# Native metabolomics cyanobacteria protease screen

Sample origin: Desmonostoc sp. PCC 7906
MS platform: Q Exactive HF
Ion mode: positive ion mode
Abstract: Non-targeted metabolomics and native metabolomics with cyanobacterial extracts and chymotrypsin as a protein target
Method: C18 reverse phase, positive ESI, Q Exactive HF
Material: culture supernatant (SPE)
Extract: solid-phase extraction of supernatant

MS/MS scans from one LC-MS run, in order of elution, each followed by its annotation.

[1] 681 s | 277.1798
277.180;65 C17H25O3+ precursor
209.117;71 C12H17O3+ (C5H8 lost)
199.148;33 C15H19+ (C2H6O3 lost)
193.122;52 C12H17O2+ (C5H8O lost)
179.107;31 C11H15O2+ (C6H10O lost)
175.112;34 C12H15O+
161.096;29 C11H13O+
147.117;66 C11H15+
133.101;87 C10H13+
119.086;37 C9H11+
107.086;27 C8H11+
85.029;100 C4H5O2+
69.070;60 C5H9+
57.071;60 C4H9+
Assignment: Composition C17H25O3+; not identified further.

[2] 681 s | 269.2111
269.213;54 C16H29O3+ precursor
218.018;21
209.190;74 C14H25O+ (C2H4O2 lost)
169.158;49 C11H21O+
121.101;24 C9H13+
109.101;34 C8H13+
95.086;95 C7H11+
85.102;65 C6H13+
83.086;24 C6H11+
81.070;43 C6H9+
71.086;73 C5H11+
69.071;24 C5H9+
67.055;34 C5H7+
57.071;100 C4H9+
Assignment: Composition C16H29O3+; not identified further.

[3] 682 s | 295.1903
277.180;40 C17H25O3+ (H2O lost)
221.117;27 C13H17O3+ (C4H10O lost)
209.117;56 C12H17O3+ (C5H10O lost)
203.107;38
193.122;73 C12H17O2+
179.107;21 C11H15O2+
177.128;22 C12H17O+
175.112;32 C12H15O+
147.117;45 C11H15+
133.101;68 C10H13+
119.086;23 C9H11+
85.029;100 C4H5O2+
69.070;29 C5H9+
57.071;51 C4H9+
Assignment: Composition C17H27O4+; not identified further.

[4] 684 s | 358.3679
358.368;100 C22H48NO2+ precursor
340.359;5 C22H46NO+ (H2O lost)
261.993;4
222.870;3
222.849;4
206.143;3
159.134;3
106.086;8 C4H12NO2+
88.076;12 C4H10NO+
74.097;30 C4H12N+
71.086;4 C5H11+
70.066;4 C4H8N+
57.071;7 C4H9+
Assignment: Composition C22H48NO2+; not identified further.
Ranked candidates: Stearyldiethanolamine, CCCCCCCCCCCCCCCCCCN(CCO)CCO as [M+H]+ 0.10; behenic-acid, CCCCCCCCCCCCCCCCCCCCCC(=O)O as [M+NH4]+ 0.04; none of these 0.86

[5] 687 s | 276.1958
276.196;100 C17H26NO2+ precursor
216.791;3
206.118;3 C12H16NO2+ (C5H10 lost)
192.102;11 C11H14NO2+ (C6H12 lost)
180.102;2
178.086;1
166.086;13 C9H12NO2+
164.070;2
152.070;7 C8H10NO2+
138.055;20 C7H8NO2+
124.039;47 C6H6NO2+
112.040;2
69.071;9 C5H9+
Assignment: C17H26NO2+; most likely C17H25NO2 as [M+H]+. No structure assigned.
Ranked candidates for C17H25NO2 [M+H]+: CCC1Oc2cc[nH]c(=O)c2C2C(C)CC(C)CC12C 0.20; CC1CC(C)C2c3c(ccn(O)c3=O)CC(C)C2(C)C1 0.09; none of these 0.71

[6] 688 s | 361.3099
189.164;24 C14H21+
147.117;31 C11H15+
135.117;48 C10H15+
133.101;30 C10H13+
123.117;24 C9H15+
121.101;47 C9H13+
119.086;23 C9H11+
111.117;23 C8H15+
109.101;64 C8H13+
107.086;57 C8H11+
95.086;100 C7H11+
93.070;39 C7H9+
81.070;66 C6H9+
69.070;75 C5H9+
Assignment: Composition C24H41O2+; not identified further.

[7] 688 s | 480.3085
339.290;100 C21H39O3+
308.294;12
155.011;9 C3H8O5P+
109.102;8 C8H13+
97.101;11 C7H13+
95.086;18 C7H11+
83.086;14 C6H11+
81.070;11 C6H9+
74.097;12 C4H12N+
69.071;24 C5H9+
67.055;10 C5H7+
62.061;29 C2H8NO+
57.071;10 C4H9+
55.055;7 C4H7+
Assignment: Lipid: LPE 18:1 (C23H46NO7P, [M+H]+).

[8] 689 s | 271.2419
271.242;100 C20H31+ precursor
217.781;24
215.179;31
201.164;23 C15H21+ (C5H10 lost)
175.148;23 C13H19+ (C7H12 lost)
161.132;25 C12H17+
159.117;25 C12H15+
149.133;23 C11H17+
133.101;22 C10H13+
119.086;22 C9H11+
109.102;25 C8H13+
107.086;27 C8H11+
95.086;32 C7H11+
81.070;29 C6H9+
Assignment: Composition C20H31+; not identified further.

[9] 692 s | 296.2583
279.233;28 C18H31O2+ (NH3 lost)
261.221;25
135.117;24 C10H15+
127.112;23 C8H15O+
123.117;30 C9H15+
121.101;29 C9H13+
109.102;59 C8H13+
107.086;29 C8H11+
95.086;100 C7H11+
93.070;29 C7H9+
81.070;94 C6H9+
69.071;31 C5H9+
67.055;68 C5H7+
57.070;39 C4H9+
Assignment: Composition C18H34NO2+; not identified further.

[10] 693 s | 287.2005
287.201;12 C19H27O2+ precursor
269.190;49 C19H25O+ (H2O lost)
227.143;65 C16H19O+ (C3H8O lost)
226.136;11 C16H18O+•
213.127;100 C15H17O+ (C4H10O lost)
211.110;4
187.112;6 C13H15O+
171.080;76 C12H11O+
143.087;4 C11H11+
129.084;3
69.070;7 C5H9+
57.070;4 C4H9+
Assignment: C19H27O2+; most likely C19H26O2 as [M+H]+. No structure assigned. Likely class: Prenol lipids.
Ranked candidates for C19H26O2 [M+H]+: 19-Nor-4-hydroxyabieta-8,11,13-trien-7-one, CC(C)c1ccc2c(c1)C(=O)CC1C(C)(O)CCCC21C 0.40; 1,12-dihydroxy-20-norabieta-5(10),8,11,13-tetraene, CC(C)c1cc2c(cc1O)C1=C(CC2)C(C)(C)CCC1O 0.10; COc1cc2c(cc1C(C)C)C=C1C(C)(O)CCCC12C 0.06; none of these 0.44

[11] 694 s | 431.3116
413.302;6 C22H41N2O5+ (H2O lost)
395.290;6
326.269;7 C19H36NO3+
298.273;8
280.263;18
251.237;6 C17H31O+
163.072;8 C5H11N2O4+
145.061;100 C5H9N2O3+
116.034;21 C4H6NO3+
106.050;48 C3H8NO3+
97.102;5 C7H13+
83.086;6 C6H11+
69.070;7 C5H9+
60.045;16 C2H6NO+
Assignment: C22H43N2O6+; most likely C22H42N2O6 as [M+H]+. No structure assigned. Likely class: Carboxylic acids and derivatives.
Ranked candidates for C22H42N2O6 [M+H]+: N-3-hydroxy-13-methyl-hexadecanoyl glycyl-serine, CC(C)CCCCCCCCCCCC(O)CC(=O)NCC(=O)NC(CO)C(=O)O 0.30; CCCC(C)CCCCCCCCCC(O)CC(=O)NCC(=O)NC(CO)C(=O)O 0.07; CCCCCCCCCCCCCCC(O)CC(=O)NCC(=O)NC(CO)C(=O)O (in silico) 0.05; none of these 0.58

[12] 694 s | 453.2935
453.294;100 C22H42N2NaO6+ precursor
435.283;8 C22H40N2NaO5+ (H2O lost)
391.294;5 C21H40N2NaO3+ (CH2O3 lost)
387.214;4
366.261;31 C19H37NNaO4+ (C3H5NO2 lost)
303.334;5
224.281;4
200.985;4
128.032;23 C3H7NNaO3+
113.898;4
103.086;4 C4H11N2O+
50.977;3
Assignment: C22H42N2NaO6+; most likely C22H42N2O6 as [M+Na]+. No structure assigned. Likely class: Carboxylic acids and derivatives.
Ranked candidates for C22H42N2O6 [M+Na]+: N-3-hydroxy-13-methyl-hexadecanoyl glycyl-serine, CC(C)CCCCCCCCCCCC(O)CC(=O)NCC(=O)NC(CO)C(=O)O 0.44; CCCCCCCCCCCCCCC(O)CC(=O)NCC(=O)NC(CO)C(=O)O (in silico) 0.05; none of these 0.51

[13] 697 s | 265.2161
265.216;18 C17H29O2+ precursor
233.190;15 C16H25O+ (CH4O lost)
215.180;10 C16H23+ (CH6O2 lost)
191.179;100 C14H23+ (C3H6O2 lost)
137.133;13 C10H17+
135.117;12 C10H15+
123.117;12 C9H15+
121.102;13 C9H13+
109.101;21 C8H13+
107.086;8 C8H11+
95.086;25 C7H11+
83.086;7 C6H11+
81.070;16 C6H9+
69.071;10 C5H9+
Assignment: Composition C17H29O2+; not identified further.

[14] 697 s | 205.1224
205.122;100 C13H17O2+ precursor
163.112;19 C11H15O+ (C2H2O lost)
163.075;37 C10H11O2+ (C3H6 lost)
149.133;7 C11H17+ (C2O2 lost)
145.101;31 C11H13+ (C2H4O2 lost)
145.065;7 C10H9O+ (C3H8O lost)
135.117;16 C10H15+ (C3H2O2 lost)
123.117;21 C9H15+ (C4H2O2 lost)
121.101;5 C9H13+ (C4H4O2 lost)
117.070;14 C9H9+ (C4H8O2 lost)
109.101;6 C8H13+ (C5H4O2 lost)
93.070;5 C7H9+
81.070;5 C6H9+
55.055;8 C4H7+
Assignment: Composition C13H17O2+; not identified further.

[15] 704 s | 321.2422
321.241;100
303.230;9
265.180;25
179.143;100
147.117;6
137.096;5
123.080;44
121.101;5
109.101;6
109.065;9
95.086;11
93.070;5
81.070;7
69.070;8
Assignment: Not annotated.

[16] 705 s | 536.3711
463.143;5
218.942;5
184.073;100 C5H15NO4P+
125.000;13 C2H6O4P+
116.928;5
104.107;80 C5H14NO+
86.097;26 C5H12N+
74.097;8 C4H12N+
60.081;9 C3H10N+
Assignment: LPC 19:1, C27H54NO7P, [M+H]+; lysophosphatidylcholine by its class-specific fragments.

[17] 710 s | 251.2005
251.202;23 C16H27O2+ precursor
233.190;19 C16H25O+ (H2O lost)
191.179;100 C14H23+ (C2H4O2 lost)
135.117;16 C10H15+
125.060;16
121.101;21 C9H13+
109.102;33 C8H13+
107.086;15 C8H11+
97.065;26 C6H9O+
95.086;38 C7H11+
81.071;24 C6H9+
69.071;14 C5H9+
59.050;14 C3H7O+
57.071;16 C4H9+
Assignment: Putatively Sclareolide (C16H26O2, [M+H]+): O=C1CC2C(C)(CCC3C(C)(C)CCCC32C)O1. Belongs to Organoheterocyclic compounds / Naphthofurans.

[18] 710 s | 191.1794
191.179;100 C14H23+ precursor
149.133;37 C11H17+ (C3H6 lost)
135.117;75 C10H15+ (C4H8 lost)
121.101;55 C9H13+ (C5H10 lost)
109.102;52 C8H13+ (C6H10 lost)
107.086;38 C8H11+ (C6H12 lost)
97.101;8 C7H13+ (C7H10 lost)
95.086;60 C7H11+ (C7H12 lost)
93.070;23 C7H9+ (C7H14 lost)
83.086;17 C6H11+
81.070;13 C6H9+
69.070;22 C5H9+
57.071;7 C4H9+
55.055;10 C4H7+
Assignment: Composition C14H23+; not identified further.

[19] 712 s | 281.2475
266.999;92
109.101;28 C8H13+
107.086;20 C8H11+
99.044;100 C5H7O2+
95.086;59 C7H11+
91.058;39
85.102;33 C6H13+
83.086;27 C6H11+
81.070;38 C6H9+
73.047;45
71.086;25 C5H11+
71.050;36 C4H7O+
69.070;26 C5H9+
57.071;44 C4H9+
Assignment: Composition C18H33O2+; not identified further.

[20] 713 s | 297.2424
297.243;49 C18H33O3+ precursor
283.030;82
266.999;31
237.221;58 C16H29O+ (C2H4O2 lost)
197.190;26 C13H25O+
109.101;42 C8H13+
95.086;78 C7H11+
85.102;38 C6H13+
83.086;29 C6H11+
81.070;60 C6H9+
71.086;85 C5H11+
69.070;31 C5H9+
67.055;49 C5H7+
57.071;100 C4H9+
Assignment: Composition C18H33O3+; not identified further.

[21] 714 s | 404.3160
303.321;8
217.130;19
217.105;9
147.905;5
74.097;100 C4H12N+
57.071;12 C4H9+
Assignment: Composition C25H42NO3+; not identified further.

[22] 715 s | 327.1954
267.174;100 C19H23O+ (C2H4O2 lost)
225.127;72 C16H17O+
224.261;5
224.119;9
213.127;13
197.130;5
197.096;7 C14H13O+
95.016;42
81.070;5 C6H9+
77.006;14
57.071;6 C4H9+
Assignment: Composition C21H27O3+; not identified further.
Ranked candidates: COC(=O)C1(C)CCCC2(C)C1=CC(=O)c1cc(C(C)C)ccc12 as [M+H]+ 0.44; COC(=O)C1(C)CCCC2(C)c3ccc(C(C)C)cc3C(=O)C(O)C12 as [M+H-H2O]+ 0.16; none of these 0.40

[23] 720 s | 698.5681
698.568;16 C39H76N3O7+ precursor
458.358;4
440.348;11
422.337;3
308.257;3
280.264;7 C18H34NO+
190.119;3
172.108;14 C7H14N3O2+
133.097;27 C5H13N2O2+
127.087;6 C6H11N2O+
116.071;46 C5H10NO2+
115.087;100 C5H11N2O+
70.066;59 C4H8N+
Assignment: C39H76N3O7+; most likely C39H75N3O7 as [M+H]+. No structure assigned.
Ranked candidates for C39H75N3O7 [M+H]+: CC(C)CCCCCCCCCCCC(CC(=O)NCC(=O)NC(CCCN)C(=O)O)OC(=O)CC(O)CCCCCCCCCC(C)C (in silico) 0.20; CC(C)CCCCCCCCCCCC(CC(=O)NCC(=O)NC(CCCN)C(=O)O)OC(=O)C(O)CCCCCCCCCCC(C)C 0.08; none of these 0.72

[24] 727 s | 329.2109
329.212;4 C21H29O3+ precursor
269.190;11 C19H25O+ (C2H4O2 lost)
227.143;9 C16H19O+
213.127;11 C15H17O+
199.112;6 C14H15O+
187.112;100 C13H15O+
171.080;8 C12H11O+
Assignment: Composition C21H29O3+; not identified further. Likely class: Prenol lipids.

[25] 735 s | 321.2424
321.242;100 C20H33O3+ precursor
265.180;40 C16H25O3+ (C4H8 lost)
179.143;93 C12H19O+
152.029;5
123.081;41 C8H11O+
121.101;9 C9H13+
109.101;8 C8H13+
99.081;7 C6H11O+
95.086;12 C7H11+
83.086;6 C6H11+
81.071;12 C6H9+
69.071;7 C5H9+
67.055;8 C5H7+
57.071;9 C4H9+
Assignment: Composition C20H33O3+; not identified further.

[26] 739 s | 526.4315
447.540;6
350.111;6
349.424;6
327.197;9
234.193;7
233.189;16
183.191;7
177.112;10
133.086;52
104.976;6
89.060;100
74.097;6
57.070;6 C4H9+
Assignment: C27H60NO8+; most likely C27H56O8 as [M+NH4]+. No structure assigned. Likely class: Organooxygen compounds.
Ranked candidates for C27H56O8 [M+NH4]+: CCCCCCCCCCCCCOCCOCCOCCOCCOCCOCCOCCO 0.19; CCCCCCCCCCCC(C)OCCOCCOCCOCCOCCOCCOCCO (in silico) 0.10; none of these 0.71

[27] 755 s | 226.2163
226.216;61 C14H28NO+ precursor
209.189;31
191.179;38 C14H23+ (H2O + NH3 lost)
135.117;27
114.091;23 C6H12NO+
111.117;26 C8H15+
100.076;26 C5H10NO+
97.102;52 C7H13+
95.086;34 C7H11+
83.086;51 C6H11+
71.086;23 C5H11+
69.070;100 C5H9+
57.070;33 C4H9+
55.055;29 C4H7+
Assignment: Composition C14H28NO+; not identified further. Likely class: Fatty Acyls.

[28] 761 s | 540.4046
446.393;3
233.154;6 C15H21O2+
133.086;6
89.061;14
85.102;5 C6H13+
74.097;100 C4H12N+
71.086;5 C5H11+
57.070;14 C4H9+
Assignment: Composition C34H54NO4+; not identified further.

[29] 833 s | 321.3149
321.315;55 C22H41O+ precursor
135.117;23 C10H15+
121.101;24 C9H13+
111.117;28 C8H15+
109.102;43 C8H13+
97.102;73 C7H13+
95.086;73 C7H11+
83.086;83 C6H11+
81.070;65 C6H9+
71.086;23 C5H11+
69.071;100 C5H9+
67.055;31 C5H7+
57.071;39 C4H9+
55.055;40 C4H7+
Assignment: Composition C22H41O+; not identified further. Likely class: Fatty Acyls.
